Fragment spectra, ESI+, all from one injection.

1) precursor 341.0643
- DOMINANT (above 50% of base peak): 341.0643 [precursor]
- INTERMEDIATE (15-50%): 149.0229 [C8H5O3+]; 193.0490 [C10H9O4+]
- MINOR (below 15%): 175.0387; 297.0385 [C16H9O6+ (loss of C2H4O)]
Call: Composition C18H13O7+; not identified further. Likely class: Carboxylic acids and derivatives. Observed at 8.3 min.

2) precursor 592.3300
- DOMINANT (above 50% of base peak): 115.0750 [C6H11O2+]; 315.1793 [C16H27O6+]
- MINOR (below 15%): 111.0438; 129.0542; 183.1010 [C10H15O3+]; 201.1115 [C10H17O4+]; 255.1582 [C14H23O4+]; 401.2160; 443.2257; 515.2835
Call: Likely formula C28H46O12 ([M+NH4]+, ion C28H50NO12+). Likely class: Carboxylic acids and derivatives. Observed at 9.5 min.
Candidates for C28H46O12 [M+NH4]+, with the chance of each: CC(=O)OCCCCOC(=O)CCCCC(=O)OCCCCOC(=O)CCCCC(=O)OCCCCOC(C)=O (in silico) 0.12 | something else 0.88

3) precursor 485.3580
- DOMINANT (above 50% of base peak): 485.3570 [precursor]
- INTERMEDIATE (15-50%): 102.0912 [C5H12NO+]
- MINOR (below 15%): 123.0413; 123.1166 [C9H15+]; 128.1067 [C7H14NO+]; 181.0830; 184.1692 [C11H22NO+]; 195.0986; 253.1407; 255.1195; 302.1955 [C15H28NO5+]; 353.1926; 411.2352; 424.3051
Call: Likely formula C26H48N2O6 ([M+H]+, ion C26H49N2O6+). Observed at 5.4 min.
Candidates for C26H48N2O6 [M+H]+, with the chance of each: CC1(C)CC(OC(=O)CCC(=O)OC2CC(C)(C)N(CCO)C(C)(C)C2)CC(C)(C)N1CCO 0.49 | CCON1C(C)(C)CC(OC(=O)CCC(=O)OC2CC(C)(C)N(OCC)C(C)(C)C2)CC1(C)C 0.08 | something else 0.43

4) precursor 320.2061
- DOMINANT (above 50% of base peak): 113.0595 [C6H9O2+]
- INTERMEDIATE (15-50%): 97.0646 [C6H9O+]; 99.0438 [C5H7O2+]; 99.0805 [C6H11O+]; 101.0597 [C5H9O2+]; 127.0749 [C7H11O2+]
- MINOR (below 15%): 95.0856 [C7H11+]; 107.0853 [C8H11+]; 109.0646 [C7H9O+]; 109.1014 [C8H13+]; 111.0806 [C7H11O+]; 115.0752 [C6H11O2+]; 123.0804 [C8H11O+]; 125.0960 [C8H13O+]; 137.0957 [C9H13O+]; 139.0752 [C8H11O2+]; 157.0862 [C8H13O3+]; 167.1064 [C10H15O2+]; 185.1161 [C10H17O3+]; 263.2108; 267.1561; 302.1745
Call: Likely formula C15H26O6 ([M+NH4]+, ion C15H30NO6+). Observed at 4.4 min.
Candidates for C15H26O6 [M+NH4]+, with the chance of each: CC1(C)OCC(C2OC(C)(C)OC2C2COC(C)(C)O2)O1 0.21 | something else 0.79

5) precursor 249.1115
- DOMINANT (above 50% of base peak): 149.0592 [C9H9O2+]
- INTERMEDIATE (15-50%): 175.0749 [C11H11O2+ (loss of C3H6O2)]; 189.0905 [C12H13O2+ (loss of C2H4O2)]; 203.1060 [C13H15O2+ (loss of CH2O2)]; 249.1113 [precursor]
- MINOR (below 15%): 99.0439 [C5H7O2+]; 121.0280 [C7H5O2+]; 123.0801; 127.0387; 132.1379; 135.0800; 147.0801; 161.0956; 175.1111 [C12H15O+ (loss of C2H2O3)]; 179.1061; 189.1277; 203.1421; 207.1371; 221.1164 [C13H17O3+ (loss of CO)]; 231.1009 [C14H15O3+ (loss of H2O)]; 231.1372; 231.1735
Call: Composition C14H17O4+; not identified further. Observed at 5.8 min.

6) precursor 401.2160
- DOMINANT (above 50% of base peak): 111.0440 [C6H7O2+]; 129.0544 [C6H9O3+]; 201.1118 [C10H17O4+]
- INTERMEDIATE (15-50%): 101.0597 [C5H9O2+]; 183.1013 [C10H15O3+]
- MINOR (below 15%): 147.0650 [C6H11O4+]; 255.1587 [C14H23O4+]; 273.1694; 311.1484; 329.1591; 401.2165 [precursor]
Call: Composition C20H33O8+; not identified further. Likely class: Carboxylic acids and derivatives. Observed at 7.0 min.

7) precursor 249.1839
- DOMINANT (above 50% of base peak): 249.1841 [precursor]
- INTERMEDIATE (15-50%): 135.0801 [C9H11O+]; 175.1113 [C12H15O+ (loss of C4H10O)]; 231.1374
- MINOR (below 15%): 107.0490 [C7H7O+]; 109.1010 [C8H13+]; 132.1380; 147.0800 [C10H11O+]; 149.0593 [C9H9O2+]; 149.0957 [C10H13O+]; 151.0750 [C9H11O2+ (loss of C7H14)]; 161.0957 [C11H13O+ (loss of C5H12O)]; 163.1114 [C11H15O+ (loss of C5H10O)]; 165.0906 [C10H13O2+ (loss of C6H12)]; 175.1472 [C13H19+ (loss of C3H6O2)]; 177.1270 [C12H17O+ (loss of C4H8O)]; 179.0699; 179.1063 [C11H15O2+ (loss of C5H10)]; 189.1269 [C13H17O+ (loss of C3H8O)]; 193.1220 [C12H17O2+ (loss of C4H8)]; 203.1425 [C14H19O+ (loss of C2H6O)]; 231.1738 [C16H23O+ (loss of H2O)]
Call: Likely formula C16H24O2 ([M+H]+, ion C16H25O2+). Observed at 9.1 min.

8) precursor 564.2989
- DOMINANT (above 50% of base peak): 101.0596 [C5H9O2+]; 301.1642 [C15H25O6+]
- INTERMEDIATE (15-50%): 115.0752 [C6H11O2+]; 287.1486 [C14H23O6+]
- MINOR (below 15%): 111.0440 [C6H7O2+]; 129.0544 [C6H9O3+]; 169.0857 [C9H13O3+]; 183.1013 [C10H15O3+]; 187.0961 [C9H15O4+]; 227.1269; 241.1431 [C13H21O4+]; 373.1849; 429.2107; 487.2535 [C24H39O10+ (loss of C2H7NO2)]
Call: Likely formula C26H42O12 ([M+NH4]+, ion C26H46NO12+). Likely class: Carboxylic acids and derivatives. Observed at 7.8 min.

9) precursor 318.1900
- DOMINANT (above 50% of base peak): 99.0438 [C5H7O2+]; 157.0854 [C8H13O3+]
- INTERMEDIATE (15-50%): 97.0646 [C6H9O+]; 102.0910; 113.0594 [C6H9O2+]; 115.0750 [C6H11O2+]
- MINOR (below 15%): 95.0852 [C7H11+]; 101.0594 [C5H9O2+]; 103.0942; 109.0648 [C7H9O+]; 111.0437 [C6H7O2+]; 111.0803 [C7H11O+]; 123.0798 [C8H11O+]; 123.1164 [C9H15+]; 124.1201; 125.0594 [C7H9O2+]; 127.0747 [C7H11O2+]; 137.0956 [C9H13O+]; 141.0908 [C8H13O2+]; 143.0690 [C7H11O3+]; 145.0487 [C6H9O4+]; 169.0858 [C9H13O3+]
Call: Best ion formula, uncertain: C15H28NO6+. Observed at 4.7 min.

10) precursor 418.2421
- DOMINANT (above 50% of base peak): 201.1114 [C10H17O4+]
- INTERMEDIATE (15-50%): 111.0438 [C6H7O2+]; 129.0541 [C6H9O3+]; 183.1009 [C10H15O3+]; 191.1060; 401.2155 [C20H33O8+ (loss of NH3)]
- MINOR (below 15%): 101.0594 [C5H9O2+]; 135.0800; 147.0646 [C6H11O4+]; 173.0952; 209.1164; 255.1581 [C14H23O4+]; 273.1682; 311.1475; 329.1583; 383.2046
Call: Formula C20H32O8, ion [M+NH4]+. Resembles (AA-BD)2 cylic (O=C1CCCCC(=O)OCCCCOC(=O)CCCCC(=O)OCCCCO1) but not peak for peak; possibly an isomer. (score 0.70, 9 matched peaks). Observed at 9.4 min.

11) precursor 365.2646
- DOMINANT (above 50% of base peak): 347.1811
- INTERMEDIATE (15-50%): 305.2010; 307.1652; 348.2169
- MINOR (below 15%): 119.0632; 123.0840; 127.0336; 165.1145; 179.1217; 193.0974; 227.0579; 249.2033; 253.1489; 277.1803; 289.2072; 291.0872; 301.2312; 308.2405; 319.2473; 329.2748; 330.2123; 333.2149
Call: Unknown. Observed at 5.0 min.

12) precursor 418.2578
- DOMINANT (above 50% of base peak): 191.1060 [C12H15O2+]; 209.1164 [C12H17O3+]
- INTERMEDIATE (15-50%): 135.0799 [C9H11O+]; 201.1114 [C10H17O4+]
- MINOR (below 15%): 101.0594; 111.0437 [C6H7O2+]; 129.0542 [C6H9O3+]; 147.0648; 161.0955 [C11H13O+]; 173.0954 [C12H13O+]; 183.1009 [C10H15O3+]; 251.1631 [C15H23O3+]; 255.1579; 311.1480; 329.1587; 400.2924; 401.2153
Call: Likely formula C24H32O5 ([M+NH4]+, ion C24H36NO5+). Likely class: Benzene and substituted derivatives. Observed at 10.4 min.
Candidates for C24H32O5 [M+NH4]+, with the chance of each: CCCOCC(O)COc1ccc(C(C)(C)c2ccc(OCC3CO3)cc2)cc1 0.27 | CC(C)OCC(O)COc1ccc(C(C)(C)c2ccc(OCC3CO3)cc2)cc1 (in silico) 0.16 | something else 0.57

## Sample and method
Organism: Homo sapiens
Acquired on: LTQ Orbitrap Velos
Run details: treatment: icMERS-CoV infection; method: lipidomics LC-MS/MS, HSST3 column, positive mode; material: primary lung fibroblasts; time: 0 h
Study: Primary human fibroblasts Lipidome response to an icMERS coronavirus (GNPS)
